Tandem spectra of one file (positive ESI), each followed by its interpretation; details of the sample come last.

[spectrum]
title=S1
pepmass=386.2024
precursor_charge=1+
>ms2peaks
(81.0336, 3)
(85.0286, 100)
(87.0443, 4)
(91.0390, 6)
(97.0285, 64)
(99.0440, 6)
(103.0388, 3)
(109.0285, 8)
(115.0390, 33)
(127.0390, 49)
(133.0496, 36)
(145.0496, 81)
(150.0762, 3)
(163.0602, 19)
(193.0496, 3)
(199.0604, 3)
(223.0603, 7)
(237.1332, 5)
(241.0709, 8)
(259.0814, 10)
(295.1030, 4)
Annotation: Likely formula C15H28O10 ([M+NH4]+, ion C15H32NO10+). Retention time: 1.5 min.
Fragment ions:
  85.0286 = C4H5O2+
  91.0390 = C3H7O3+
  97.0285 = C5H5O2+
  99.0440 = C5H7O2+
  109.0285 = C6H5O2+
  115.0390 = C5H7O3+
  127.0390 = C6H7O3+
  133.0496 = C5H9O4+
  145.0496 = C6H9O4+
  163.0602 = C6H11O5+
  237.1332 = C10H21O6+
Ranked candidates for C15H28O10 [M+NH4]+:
  CCCCOC1OC(COC2OCC(O)C(O)C2O)C(O)C(O)C1O (in silico): 7%
  CCC(C)OC1OC(COC2OCC(O)C(O)C2O)C(O)C(O)C1O (in silico): 5%
  CC(C)COC1OC(COC2OCC(O)C(O)C2O)C(O)C(O)C1O (in silico): 4%
  something else: 84%

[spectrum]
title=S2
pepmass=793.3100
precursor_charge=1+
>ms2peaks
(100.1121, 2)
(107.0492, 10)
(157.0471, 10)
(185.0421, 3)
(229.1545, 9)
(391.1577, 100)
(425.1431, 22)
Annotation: Unassigned. Retention time: 1.5 min.

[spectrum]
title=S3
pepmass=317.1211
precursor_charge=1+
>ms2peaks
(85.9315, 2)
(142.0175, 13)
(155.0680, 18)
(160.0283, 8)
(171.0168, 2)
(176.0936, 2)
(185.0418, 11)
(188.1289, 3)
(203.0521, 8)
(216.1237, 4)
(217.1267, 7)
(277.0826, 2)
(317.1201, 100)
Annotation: Likely formula C12H22O8 ([M+Na]+, ion C12H22NaO8+). Retention time: 1.5 min.
Fragment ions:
  155.0680 = C6H12NaO3+
  185.0418 = C6H10NaO5+
  203.0521 = C6H12NaO6+
  317.1201 = precursor

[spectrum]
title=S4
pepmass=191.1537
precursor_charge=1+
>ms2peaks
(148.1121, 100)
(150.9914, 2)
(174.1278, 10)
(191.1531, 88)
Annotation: Likely formula C12H18N2 ([M+H]+, ion C12H19N2+). Retention time: 1.5 min.
Fragment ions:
  148.1121 = C10H14N+
  174.1278 = C12H16N+
  191.1531 = precursor
Ranked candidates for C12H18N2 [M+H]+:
  1-(2,3-dimethylphenyl)piperazine, Cc1cccc(N2CCNCC2)c1C: 8%
  1-(3,4-dimethylphenyl)piperazine, Cc1ccc(N2CCNCC2)cc1C: 6%
  1-(3,5-dimethylphenyl)piperazine, Cc1cc(C)cc(N2CCNCC2)c1: 5%
  something else: 81%

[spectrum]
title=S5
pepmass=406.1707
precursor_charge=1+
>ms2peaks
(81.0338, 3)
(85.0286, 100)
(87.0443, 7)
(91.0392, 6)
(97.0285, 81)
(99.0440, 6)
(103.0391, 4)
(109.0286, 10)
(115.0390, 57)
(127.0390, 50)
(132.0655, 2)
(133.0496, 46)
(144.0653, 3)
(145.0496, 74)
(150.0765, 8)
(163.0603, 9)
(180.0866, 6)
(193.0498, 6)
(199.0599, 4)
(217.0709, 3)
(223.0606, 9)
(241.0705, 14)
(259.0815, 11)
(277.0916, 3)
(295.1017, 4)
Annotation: Likely formula C17H24O10 ([M+NH4]+, ion C17H28NO10+). Retention time: 1.6 min.
Fragment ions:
  85.0286 = C4H5O2+
  87.0443 = C4H7O2+
  91.0392 = C3H7O3+
  97.0285 = C5H5O2+
  99.0440 = C5H7O2+
  103.0391 = C4H7O3+
  109.0286 = C6H5O2+
  115.0390 = C5H7O3+
  127.0390 = C6H7O3+
  133.0496 = C5H9O4+
  145.0496 = C6H9O4+
  150.0765 = C5H12NO4+
  163.0603 = C6H11O5+
  180.0866 = C6H14NO5+
  193.0498 = C10H9O4+
  199.0599 = C9H11O5+
  223.0606 = C11H11O5+
  241.0705 = C11H13O6+
  259.0815 = C11H15O7+
Ranked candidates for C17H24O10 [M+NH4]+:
  OC1COC(OCC2OC(Oc3ccccc3)C(O)C(O)C2O)C(O)C1O: 43%
  OCC1OC(OCC2OC(Oc3ccccc3)C(O)C(O)C2O)C(O)C1O: 22%
  OCC1(O)COC(OCC2OC(Oc3ccccc3)C(O)C(O)C2O)C1O: 4%
  something else: 31%

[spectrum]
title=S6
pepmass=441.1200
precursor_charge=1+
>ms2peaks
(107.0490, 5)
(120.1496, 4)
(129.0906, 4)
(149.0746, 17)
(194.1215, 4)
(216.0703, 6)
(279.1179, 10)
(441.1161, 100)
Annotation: Unknown. Retention time: 1.6 min.

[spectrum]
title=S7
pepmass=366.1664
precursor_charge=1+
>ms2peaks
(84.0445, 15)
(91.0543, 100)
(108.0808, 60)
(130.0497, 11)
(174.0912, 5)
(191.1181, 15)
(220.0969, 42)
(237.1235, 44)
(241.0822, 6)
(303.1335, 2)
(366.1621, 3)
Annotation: Likely formula C17H23N3O6 ([M+H]+, ion C17H24N3O6+). Likely class: Carboxylic acids and derivatives. Retention time: 1.6 min.
Fragment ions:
  84.0445 = C4H6NO+
  91.0543 = C7H7+
  108.0808 = C7H10N+
  130.0497 = C5H8NO3+
  174.0912 = C11H12NO+
  191.1181 = C11H15N2O+
  220.0969 = C12H14NO3+
  237.1235 = C12H17N2O3+
  241.0822 = C10H13N2O5+
  366.1621 = precursor
Ranked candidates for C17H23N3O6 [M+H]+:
  NC(CCC(=O)NC(CCC(=O)NCc1ccccc1)C(=O)O)C(=O)O (in silico): 23%
  something else: 77%

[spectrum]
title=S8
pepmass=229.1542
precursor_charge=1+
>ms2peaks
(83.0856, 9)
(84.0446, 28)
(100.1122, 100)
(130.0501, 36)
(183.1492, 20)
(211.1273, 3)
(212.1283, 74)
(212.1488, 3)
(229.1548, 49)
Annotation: Likely formula C11H20N2O3 ([M+H]+, ion C11H21N2O3+). Likely class: Carboxylic acids and derivatives. Retention time: 1.6 min.
Fragment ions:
  83.0856 = C6H11+
  84.0446 = C4H6NO+
  100.1122 = C6H14N+
  130.0501 = C5H8NO3+
  183.1492 = C10H19N2O+
  212.1283 = C11H18NO3+
  229.1548 = precursor
Ranked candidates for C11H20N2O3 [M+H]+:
  2-amino-5-(cyclohexylamino)-5-oxopentanoic acid, NC(CCC(=O)NC1CCCCC1)C(=O)O: 49%
  something else: 51%

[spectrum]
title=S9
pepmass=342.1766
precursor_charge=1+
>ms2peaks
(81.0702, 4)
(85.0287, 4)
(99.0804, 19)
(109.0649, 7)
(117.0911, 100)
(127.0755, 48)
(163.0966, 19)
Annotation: Likely formula C13H24O9 ([M+NH4]+, ion C13H28NO9+). Likely class: Fatty Acyls. Retention time: 1.6 min.
Fragment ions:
  85.0287 = C4H5O2+
  99.0804 = C6H11O+
  109.0649 = C7H9O+
  117.0911 = C6H13O2+
  127.0755 = C7H11O2+
  163.0966 = C7H15O4+

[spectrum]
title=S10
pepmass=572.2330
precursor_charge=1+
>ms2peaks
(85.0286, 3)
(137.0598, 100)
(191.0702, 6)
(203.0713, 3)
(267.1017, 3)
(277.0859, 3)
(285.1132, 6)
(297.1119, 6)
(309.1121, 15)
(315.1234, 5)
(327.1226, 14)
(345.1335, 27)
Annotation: Likely formula C26H34O13 ([M+NH4]+, ion C26H38NO13+). Retention time: 1.6 min.
Fragment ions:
  137.0598 = C8H9O2+
  191.0702 = C11H11O3+
  285.1132 = C17H17O4+
  297.1119 = C18H17O4+
  309.1121 = C19H17O4+
  315.1234 = C18H19O5+
  345.1335 = C19H21O6+
Ranked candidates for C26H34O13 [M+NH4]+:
  COc1cc(C2OCC(O)(Cc3ccc(OC4OC(CO)C(O)C(O)C4O)c(OC)c3)C2(O)CO)ccc1O: 6%
  COc1cc(CC2(O)COC(c3ccc(OC4OC(CO)C(O)C(O)C4O)c(OC)c3)C2(O)CO)ccc1O: 4%
  something else: 90%

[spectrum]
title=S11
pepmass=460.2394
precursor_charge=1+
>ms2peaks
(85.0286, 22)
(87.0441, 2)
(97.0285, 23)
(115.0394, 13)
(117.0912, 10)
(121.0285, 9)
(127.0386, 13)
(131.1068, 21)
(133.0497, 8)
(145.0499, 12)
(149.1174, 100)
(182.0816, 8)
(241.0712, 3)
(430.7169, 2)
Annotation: Likely formula C18H34O12 ([M+NH4]+, ion C18H38NO12+). Retention time: 1.6 min.
Fragment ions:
  85.0286 = C4H5O2+
  97.0285 = C5H5O2+
  115.0394 = C5H7O3+
  117.0912 = C6H13O2+
  121.0285 = C7H5O2+
  127.0386 = C6H7O3+
  131.1068 = C7H15O2+
  133.0497 = C5H9O4+
  145.0499 = C6H9O4+
  149.1174 = C7H17O3+
  182.0816 = C9H12NO3+

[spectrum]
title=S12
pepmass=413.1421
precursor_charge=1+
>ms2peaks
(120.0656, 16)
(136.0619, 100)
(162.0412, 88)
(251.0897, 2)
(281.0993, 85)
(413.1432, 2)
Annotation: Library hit: N6-Threonylcarbamoyladenosine; C15H20N6O8; [M+H]+; CC(O)C(NC(=O)Nc1ncnc2c1ncn2C1OC(CO)C(O)C1O)C(=O)O. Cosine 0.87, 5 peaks. Retention time: 1.7 min.
Fragment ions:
  120.0656 = C4H10NO3+ (*NC(C(=O)O)C(C)O)
  136.0619 = C5H6N5+ protonated adenine
  162.0412 = C6H4N5O+
  281.0993 = C10H13N6O4+ (*n1cnc2c(NC(=O)NC(C(=O)O)C(C)O)ncnc21)
  413.1432 = precursor

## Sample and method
Sample origin: Cucumis melo
Mass spectrometer: q-exactive
Study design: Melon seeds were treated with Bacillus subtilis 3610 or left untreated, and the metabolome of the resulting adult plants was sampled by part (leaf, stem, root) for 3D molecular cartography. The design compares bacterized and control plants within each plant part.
Treatment: untreated seeds (control)
Material: root
Time: 45 days plant
Project: Bacterized plants 2 - control and 3610
MassIVE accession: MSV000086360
